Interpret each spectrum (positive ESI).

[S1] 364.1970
peaks = {135.117: (100, "C10H15+"), 153.128: (59, "C10H17O+"), 107.086: (35, "C8H11+"), 93.070: (26, "C7H9+"), 141.019: (20, "C6H5O4+"), 136.120: 11, 154.131: 10, 95.086: (10, "C7H11+"), 311.148: 6, 113.024: 6, 97.065: (6, "C6H9O+"), 287.252: 5, 279.302: 5, 90.977: 5, 85.029: (4, "C4H5O2+"), 66.005: 4, 123.081: (4, "C8H11O+"), 62.976: 4}
What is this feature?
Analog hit: 2-(hydroxymethyl)-6-[4-(hydroxymethyl)-1-propan-2-ylcyclohex-3-en-1-yl]oxyoxane-3,4,5-triol | CC(C)C1(OC2OC(CO)C(O)C(O)C2O)CC=C(CO)CC1 | [M+NH4]+ | delta +13.9793 | +O -H2. That gives C16H26O8 ([M+NH4]+). The formula is firmer than the structure. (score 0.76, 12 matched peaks). Elutes at 182 s.

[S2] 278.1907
peaks = {141.070: (100, "C11H9+"), 80.948: 62, 142.074: 14, 93.070: (10, "C7H9+"), 90.977: 9, 64.978: 5, 91.890: 4, 149.024: 3, 157.050: 3, 278.191: (3, "precursor"), 115.076: 2, 113.060: 2, 91.054: 2, 85.096: 2}
Identity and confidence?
The ion is C20H24N+. (p = 1.00). Elutes at 247 s.

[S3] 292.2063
peaks = {141.070: (100, "C11H9+"), 292.206: (13, "precursor"), 93.070: (11, "C7H9+"), 142.074: 9, 171.138: 5, 90.977: 5, 170.097: 3, 91.054: 3, 270.059: 2}
Identity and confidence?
The ion is C21H26N+. Likely class: Naphthalenes. (p = 0.96). Elutes at 250 s.

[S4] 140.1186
peaks = {98.071: (100, "C4H8N3+ loss of C3H6"), 99.092: (68, "C5H11N2+ loss of C2H3N"), 122.072: 42, 95.061: (38, "C5H7N2+ loss of C2H7N"), 82.065: (25, "C5H8N+ loss of C2H6N2"), 140.119: (24, "precursor"), 98.097: (19, "C6H12N+ loss of CH2N2"), 58.066: (15, "C3H8N+ loss of C4H6N2"), 116.972: 13, 108.068: (12, "C6H8N2+•"), 97.076: (12, "C5H9N2+ loss of C2H5N"), 100.051: 12, 59.061: (11, "C2H7N2+ loss of C5H7N"), 99.055: 11, 81.045: (10, "C4H5N2+ loss of C3H9N"), 123.092: (8, "C7H11N2+ loss of NH3"), 56.050: (8, "C3H6N+ loss of C4H8N2"), 69.045: (7, "C3H5N2+ loss of C4H9N"), 70.066: (7, "C4H8N+ loss of C3H6N2"), 100.087: (7, "C4H10N3+ loss of C3H4"), 57.045: (6, "C2H5N2+ loss of C5H9N"), 83.061: (6, "C4H7N2+ loss of C3H7N"), 58.029: 6, 100.076: 6, 111.092: (5, "C6H11N2+ loss of CH3N"), 74.097: (5, "C4H12N+ loss of C3H2N2"), 71.061: (5, "C3H7N2+ loss of C4H7N"), 72.081: (4, "C4H10N+ loss of C3H4N2"), 112.087: 4, 123.075: 4, 55.055: 4, 100.112: 3, 60.045: 3, 113.071: 3, 85.076: 3, 68.050: 3}
Annotation?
The ion is C7H14N3+. (p = 0.94). Elutes at 492 s.

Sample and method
Species: Homo sapiens
Instrument: Q Exactive
Material: serum
Study: U19 T1000 Serum Untargeted Metabolomics
